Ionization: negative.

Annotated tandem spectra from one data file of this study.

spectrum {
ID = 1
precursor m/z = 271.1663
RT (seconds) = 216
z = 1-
<59.025, 102>; <130.087, 151> "C6H12NO2-"; <140.072, 28>; <183.139, 81> "C11H19O2- (C2H4N2O2 lost)"; <184.135, 18>; <193.123, 22>; <199.182, 113> "C11H23N2O- (C2O3 lost)"; <210.150, 30>; <211.134, 999> "C12H19O3- (CH4N2O lost)"; <227.176, 41> "C12H23N2O2- (CO2 lost)";
<253.156, 16>; <271.166, 739> "C13H23N2O4- (precursor)"
}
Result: Ion formula probably C13H23N2O4-. Confidence 0.84.

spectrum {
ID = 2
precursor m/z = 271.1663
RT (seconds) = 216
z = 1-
<130.087, 489> "C6H12NO2-"; <140.072, 95> "C7H10NO2-"; <199.182, 238> "C11H23N2O- (C2O3 lost)"; <211.134, 190> "C12H19O3- (CH4N2O lost)"; <227.177, 71> "C12H23N2O2- (CO2 lost)"; <271.167, 999> "C13H23N2O4- (precursor)"
}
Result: Ion formula C13H23N2O4-; adduct and structure open. Likely class: Carboxylic acids and derivatives. Confidence 1.00.

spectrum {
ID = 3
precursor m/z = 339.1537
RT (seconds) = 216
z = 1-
<271.166, 999> "C13H23N2O4- (CHNaO2 lost)"; <272.170, 141>; <273.172, 14>; <339.154, 45> "C14H24N2NaO6- (precursor)"
}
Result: Ion formula C14H24N2NaO6-; adduct and structure open. Likely class: Carboxylic acids and derivatives. Another ion of the same compound would help confirm this. Confidence 0.94.

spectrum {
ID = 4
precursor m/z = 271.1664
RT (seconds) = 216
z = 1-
<130.087, 380> "C6H12NO2-"; <140.072, 80> "C7H10NO2-"; <199.182, 264> "C11H23N2O- (C2O3 lost)"; <211.134, 375> "C12H19O3- (CH4N2O lost)"; <227.176, 63> "C12H23N2O2- (CO2 lost)"; <271.166, 999> "C13H23N2O4- (precursor)"
}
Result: Ion formula C13H23N2O4-; adduct and structure open. Likely class: Carboxylic acids and derivatives. Confidence 1.00.

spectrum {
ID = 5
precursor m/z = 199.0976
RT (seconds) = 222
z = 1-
<137.097, 56> "C9H13O- (CH2O3 lost)"; <155.108, 999> "C9H15O2- (CO2 lost)"; <199.098, 109> "C10H15O4- (precursor)"
}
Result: Ion C10H15O4-, likely [M-H]- of C10H16O4; structure open. Confidence 1.00.
Possible structures for C10H16O4 [M-H]- (probability): 2,7-dimethyloct-4-enedioic acid, CC(CC=CCC(C)C(=O)O)C(=O)O, p=11%; 2,6R-Dimethyl-2E-octen-1,8-dioic acid, CC(=CCCC(C)CC(=O)O)C(=O)O, p=7%; other, p=82%

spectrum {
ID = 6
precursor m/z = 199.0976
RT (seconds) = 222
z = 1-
<137.097, 62> "C9H13O- (CH2O3 lost)"; <155.108, 999> "C9H15O2- (CO2 lost)"; <199.098, 124> "C10H15O4- (precursor)"
}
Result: Ion C10H15O4-, likely [M-H]- of C10H16O4; structure open. Confidence 1.00.
Possible structures for C10H16O4 [M-H]- (probability): 2,7-dimethyloct-4-enedioic acid, CC(CC=CCC(C)C(=O)O)C(=O)O, p=11%; 2,6R-Dimethyl-2E-octen-1,8-dioic acid, CC(=CCCC(C)CC(=O)O)C(=O)O, p=7%; other, p=82%

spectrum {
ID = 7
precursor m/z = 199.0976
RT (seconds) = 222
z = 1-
<137.097, 57> "C9H13O- (CH2O3 lost)"; <155.108, 999> "C9H15O2- (CO2 lost)"; <199.097, 117> "C10H15O4- (precursor)"
}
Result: Ion C10H15O4-, likely [M-H]- of C10H16O4; structure open. Confidence 1.00.
Possible structures for C10H16O4 [M-H]- (probability): 2,7-dimethyloct-4-enedioic acid, CC(CC=CCC(C)C(=O)O)C(=O)O, p=11%; 2,6R-Dimethyl-2E-octen-1,8-dioic acid, CC(=CCCC(C)CC(=O)O)C(=O)O, p=7%; other, p=82%

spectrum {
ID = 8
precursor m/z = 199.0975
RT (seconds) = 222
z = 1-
<137.097, 66> "C9H13O- (CH2O3 lost)"; <155.108, 999> "C9H15O2- (CO2 lost)"; <199.097, 97> "C10H15O4- (precursor)"
}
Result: Ion C10H15O4-, likely [M-H]- of C10H16O4; structure open. Confidence 1.00.
Possible structures for C10H16O4 [M-H]- (probability): 2,7-dimethyloct-4-enedioic acid, CC(CC=CCC(C)C(=O)O)C(=O)O, p=11%; 2,6R-Dimethyl-2E-octen-1,8-dioic acid, CC(=CCCC(C)CC(=O)O)C(=O)O, p=7%; other, p=82%

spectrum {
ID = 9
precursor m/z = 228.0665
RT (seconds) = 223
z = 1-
<156.082, 999> "C11H10N- (C2O3 lost)"; <184.077, 568> "C12H10NO- (CO2 lost)"; <228.067, 331> "C13H10NO3- (precursor)"
}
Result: Ion C13H10NO3-, likely [M-H]- of C13H11NO3; structure open. Confidence 0.99.

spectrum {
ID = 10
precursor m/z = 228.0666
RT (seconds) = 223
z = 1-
<156.082, 999> "C11H10N- (C2O3 lost)"; <184.077, 535> "C12H10NO- (CO2 lost)"; <228.066, 689> "C13H10NO3- (precursor)"
}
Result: Ion C13H10NO3-, likely [M-H]- of C13H11NO3; structure open. Confidence 0.99.

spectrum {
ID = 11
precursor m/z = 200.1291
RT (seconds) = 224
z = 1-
<130.087, 999> "C6H12NO2- (C4H6O lost)"; <156.111, 42>; <156.139, 32>; <200.129, 341> "C10H18NO3- (precursor)"
}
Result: Ion C10H18NO3-, likely [M-H]- of C10H19NO3; structure open. Likely class: Carboxylic acids and derivatives. Confidence 0.99.
Possible structures for C10H19NO3 [M-H]- (probability): C4:0 N-Acyl Leucine, CCCC(=O)NC(CC(C)C)C(=O)O, p=26%; N-butyryl-isoleucine, CCCC(=O)NC(C(=O)O)C(C)CC, p=5%; other, p=69%

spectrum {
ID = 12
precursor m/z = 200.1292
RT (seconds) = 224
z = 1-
<130.087, 999> "C6H12NO2- (C4H6O lost)"; <156.112, 75>; <156.139, 45> "C9H18NO- (CO2 lost)"; <200.129, 556> "C10H18NO3- (precursor)"
}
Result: Ion C10H18NO3-, likely [M-H]- of C10H19NO3; structure open. Likely class: Carboxylic acids and derivatives. Confidence 0.99.
Possible structures for C10H19NO3 [M-H]- (probability): C4:0 N-Acyl Leucine, CCCC(=O)NC(CC(C)C)C(=O)O, p=26%; N-butyryl-isoleucine, CCCC(=O)NC(C(=O)O)C(C)CC, p=5%; other, p=69%

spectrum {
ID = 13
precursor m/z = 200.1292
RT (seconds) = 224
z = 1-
<116.072, 406> "C5H10NO2- (C5H8O lost)"; <130.087, 255> "C6H12NO2- (C4H6O lost)"; <156.103, 999> "C8H14NO2- (C2H4O lost)"; <200.129, 844> "C10H18NO3- (precursor)"
}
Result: Ion C10H18NO3-, likely [M-H]- of C10H19NO3; structure open. Likely class: Carboxylic acids and derivatives. Confidence 0.98.

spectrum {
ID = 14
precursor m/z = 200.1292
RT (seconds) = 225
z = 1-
<130.088, 999> "C6H12NO2- (C4H6O lost)"; <156.112, 61>; <156.140, 54> "C9H18NO- (CO2 lost)"; <200.129, 549> "C10H18NO3- (precursor)"
}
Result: Ion C10H18NO3-, likely [M-H]- of C10H19NO3; structure open. Confidence 0.99.
Possible structures for C10H19NO3 [M-H]- (probability): C4:0 N-Acyl Leucine, CCCC(=O)NC(CC(C)C)C(=O)O, p=26%; N-butyryl-isoleucine, CCCC(=O)NC(C(=O)O)C(C)CC, p=5%; other, p=69%

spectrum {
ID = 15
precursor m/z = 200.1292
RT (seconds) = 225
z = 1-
<116.072, 353> "C5H10NO2- (C5H8O lost)"; <130.087, 248> "C6H12NO2- (C4H6O lost)"; <156.103, 999> "C8H14NO2- (C2H4O lost)"; <200.129, 811> "C10H18NO3- (precursor)"
}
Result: Ion C10H18NO3-, likely [M-H]- of C10H19NO3; structure open. Likely class: Carboxylic acids and derivatives. Confidence 0.98.

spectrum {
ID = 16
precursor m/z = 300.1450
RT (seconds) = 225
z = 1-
<57.034, 119> "C3H5O-"; <84.045, 999> "C4H6NO-"; <171.103, 509> "C9H15O3-"; <184.134, 32>; <228.125, 25>; <228.161, 20>; <272.151, 45> "C13H22NO5- (CO lost)"; <300.145, 751> "C14H22NO6- (precursor)"
}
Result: Ion formula C14H22NO6-; adduct and structure open. Confidence 0.98.

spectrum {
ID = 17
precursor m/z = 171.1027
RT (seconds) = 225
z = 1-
<125.097, 20> "C8H13O- (CH2O2 lost)"; <127.113, 52> "C8H15O- (CO2 lost)"; <153.092, 13> "C9H13O2- (H2O lost)"; <171.103, 999> "C9H15O3- (precursor)"
}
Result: Ion formula C9H15O3-; adduct and structure open. Confidence 1.00.

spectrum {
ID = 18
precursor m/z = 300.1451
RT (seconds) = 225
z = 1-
<84.045, 512> "C4H6NO-"; <171.103, 496> "C9H15O3-"; <184.134, 36> "C10H18NO2-"; <228.160, 27> "C12H22NO3- (C2O3 lost)"; <272.150, 50> "C13H22NO5- (CO lost)"; <300.145, 999> "C14H22NO6- (precursor)"
}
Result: Ion formula C14H22NO6-; adduct and structure open. Confidence 0.98.

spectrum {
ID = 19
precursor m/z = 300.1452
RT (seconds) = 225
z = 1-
<84.045, 466> "C4H6NO-"; <171.103, 454> "C9H15O3-"; <184.134, 34> "C10H18NO2-"; <228.161, 27> "C12H22NO3- (C2O3 lost)"; <272.150, 53> "C13H22NO5- (CO lost)"; <300.145, 999> "C14H22NO6- (precursor)"
}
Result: Ion formula C14H22NO6-; adduct and structure open. Confidence 0.98.

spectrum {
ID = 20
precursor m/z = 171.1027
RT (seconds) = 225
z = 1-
<125.097, 21> "C8H13O- (CH2O2 lost)"; <127.113, 50> "C8H15O- (CO2 lost)"; <153.093, 13> "C9H13O2- (H2O lost)"; <171.103, 999> "C9H15O3- (precursor)"
}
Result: Ion formula C9H15O3-; adduct and structure open. Confidence 1.00.

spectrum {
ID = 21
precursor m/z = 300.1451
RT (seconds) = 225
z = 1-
<84.045, 470> "C4H6NO-"; <171.103, 434> "C9H15O3-"; <184.134, 32> "C10H18NO2-"; <228.124, 20> "C11H18NO4- (C3H4O2 lost)"; <228.161, 25> "C12H22NO3- (C2O3 lost)"; <272.150, 49> "C13H22NO5- (CO lost)"; <300.145, 999> "C14H22NO6- (precursor)"
}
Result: Ion formula C14H22NO6-; adduct and structure open. Confidence 0.98.

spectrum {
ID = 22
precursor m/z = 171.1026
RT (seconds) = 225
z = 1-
<113.139, 5>; <119.047, 5>; <125.097, 27> "C8H13O- (CH2O2 lost)"; <127.113, 50> "C8H15O- (CO2 lost)"; <153.093, 10> "C9H13O2- (H2O lost)"; <158.125, 6>; <171.103, 999> "C9H15O3- (precursor)"
}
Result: Ion formula C9H15O3-; adduct and structure open. Confidence 1.00.

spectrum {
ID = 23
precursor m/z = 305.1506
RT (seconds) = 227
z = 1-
<129.103, 163> "C6H13N2O-"; <157.098, 158> "C7H13N2O2-"; <164.072, 152> "C9H10NO2-"; <233.166, 96> "C14H21N2O- (C2O3 lost)"; <261.161, 63> "C15H21N2O2- (CO2 lost)"; <305.151, 999> "C16H21N2O4- (precursor)"
}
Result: Ion C16H21N2O4-, likely [M-H]- of C16H22N2O4; structure open. Confidence 0.99.
Possible structures for C16H22N2O4 [M-H]- (probability): CCC(C)C(NC=O)C(=O)NC(Cc1ccccc1)C(=O)O (in silico), p=9%; CC(C)CC(NC=O)C(=O)NC(Cc1ccccc1)C(=O)O (in silico), p=4%; other, p=87%

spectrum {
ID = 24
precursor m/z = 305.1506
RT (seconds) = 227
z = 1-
<129.103, 374> "C6H13N2O-"; <147.045, 158> "C9H7O2-"; <157.098, 216> "C7H13N2O2-"; <164.072, 245> "C9H10NO2-"; <305.151, 999> "C16H21N2O4- (precursor)"
}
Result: Ion formula C16H21N2O4-; adduct and structure open. Likely class: Carboxylic acids and derivatives. Confidence 1.00.

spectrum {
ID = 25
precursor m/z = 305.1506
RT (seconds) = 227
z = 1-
<129.103, 157> "C6H13N2O-"; <140.071, 42> "C7H10NO2-"; <147.045, 46> "C9H7O2-"; <157.098, 171> "C7H13N2O2-"; <164.071, 162> "C9H10NO2-"; <233.166, 95> "C14H21N2O- (C2O3 lost)"; <261.161, 62> "C15H21N2O2- (CO2 lost)"; <305.151, 999> "C16H21N2O4- (precursor)"
}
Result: Ion C16H21N2O4-, likely [M-H]- of C16H22N2O4; structure open. Likely class: Carboxylic acids and derivatives. Confidence 0.99.
Possible structures for C16H22N2O4 [M-H]- (probability): CCC(C)C(NC=O)C(=O)NC(Cc1ccccc1)C(=O)O (in silico), p=9%; CC(C)CC(NC=O)C(=O)NC(Cc1ccccc1)C(=O)O (in silico), p=4%; other, p=87%

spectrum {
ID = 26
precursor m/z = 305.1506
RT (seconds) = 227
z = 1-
<129.103, 182> "C6H13N2O-"; <140.072, 43> "C7H10NO2-"; <147.045, 52> "C9H7O2-"; <157.098, 182> "C7H13N2O2-"; <164.072, 167> "C9H10NO2-"; <233.166, 103> "C14H21N2O- (C2O3 lost)"; <261.161, 66> "C15H21N2O2- (CO2 lost)"; <305.151, 999> "C16H21N2O4- (precursor)"
}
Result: Ion C16H21N2O4-, likely [M-H]- of C16H22N2O4; structure open. Likely class: Carboxylic acids and derivatives. Confidence 0.99.
Possible structures for C16H22N2O4 [M-H]- (probability): CCC(C)C(NC=O)C(=O)NC(Cc1ccccc1)C(=O)O (in silico), p=9%; CC(C)CC(NC=O)C(=O)NC(Cc1ccccc1)C(=O)O (in silico), p=4%; other, p=87%

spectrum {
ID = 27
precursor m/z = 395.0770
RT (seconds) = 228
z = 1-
<257.046, 524> "C14H9O5-"; <323.093, 408> "C19H15O5- (C2O3 lost)"; <351.088, 817> "C20H15O6- (CO2 lost)"; <395.077, 999> "C21H15O8- (precursor)"
}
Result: Ion C21H15O8-, likely [M-H]- of C21H16O8; structure open. Confidence 0.98.
Possible structures for C21H16O8 [M-H]- (probability): CC1=CC(=O)C2(O)C(=O)C3=C(O)C(=O)C4=C(Oc5c(O)cc(C)cc5O4)C3(C)C12, p=10%; CC1=CC(=O)C2(O)C(=O)C3=C(O)C(=O)C4=C(Oc5cc(C)cc(O)c5O4)C3(C)C12, p=7%; other, p=83%

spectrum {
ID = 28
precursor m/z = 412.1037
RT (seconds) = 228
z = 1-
<123.045, 29> "C7H7O2-"; <246.041, 30> "C12H8NO5-"; <260.057, 52> "C13H10NO5-"; <274.035, 31> "C13H8NO6-"; <288.052, 70> "C14H10NO6-"; <289.059, 103> "C14H11NO6-•"; <412.104, 999> "C21H18NO8- (precursor)"
}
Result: Ion C21H18NO8-, likely [M-H]- of C21H19NO8; structure open. Confidence 0.76.

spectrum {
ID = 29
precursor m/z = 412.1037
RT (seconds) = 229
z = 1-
<123.045, 27> "C7H7O2-"; <218.045, 20> "C11H8NO4-"; <232.061, 20> "C12H10NO4-"; <245.033, 19> "C12H7NO5-•"; <246.041, 28> "C12H8NO5-"; <260.056, 49> "C13H10NO5-"; <274.035, 28> "C13H8NO6-"; <274.072, 24> "C14H12NO5-"; <288.052, 74> "C14H10NO6-"; <289.059, 98> "C14H11NO6-•";
<412.104, 999> "C21H18NO8- (precursor)"
}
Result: Ion C21H18NO8-, likely [M-H]- of C21H19NO8; structure open. Confidence 0.76.

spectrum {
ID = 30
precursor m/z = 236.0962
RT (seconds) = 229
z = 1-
<79.957, 285>; <126.129, 36> "C8H16N-"; <136.040, 36> "C7H6NO2-"; <172.134, 141> "C9H18NO2- (O2S lost)"; <192.067, 43>; <236.096, 999> "C9H18NO4S- (precursor)"
}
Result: Ion C9H18NO4S-, likely [M-H]- of C9H19NO4S; structure open. Confidence 0.98.
Possible structures for C9H19NO4S [M-H]- (probability): (dibutylamino)-oxomethanesulfonic acid, CCCCN(CCCC)C(=O)S(=O)(=O)O, p=11%; other, p=89%

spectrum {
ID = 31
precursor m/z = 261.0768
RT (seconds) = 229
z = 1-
<109.030, 86> "C6H5O2-"; <123.045, 557> "C7H7O2-"; <137.024, 999> "C7H5O3-"; <138.032, 197> "C7H6O3-•"; <139.040, 301> "C7H7O3-"; <261.077, 618> "C14H13O5- (precursor)"
}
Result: violaceol-II, C14H14O5, [M-H]-, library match (level 2). SMILES c1c(C)cc(O)c(Oc2cc(C)cc(O)c2O)c1O

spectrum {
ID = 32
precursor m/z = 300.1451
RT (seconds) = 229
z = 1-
<84.045, 610> "C4H6NO-"; <171.102, 860> "C9H15O3-"; <184.134, 67> "C10H18NO2-"; <228.160, 58> "C12H22NO3- (C2O3 lost)"; <272.150, 198> "C13H22NO5- (CO lost)"; <300.145, 999> "C14H22NO6- (precursor)"
}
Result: Ion formula C14H22NO6-; adduct and structure open. Confidence 0.98.

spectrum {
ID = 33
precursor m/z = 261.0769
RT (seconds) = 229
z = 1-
<109.030, 81> "C6H5O2-"; <123.045, 533> "C7H7O2-"; <137.025, 999> "C7H5O3-"; <138.032, 195> "C7H6O3-•"; <139.040, 276> "C7H7O3-"; <261.077, 637> "C14H13O5- (precursor)"
}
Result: Level 2: violaceol-II | C14H14O5 | [M-H]- | Cc1cc(O)c(Oc2cc(C)cc(O)c2O)c(O)c1
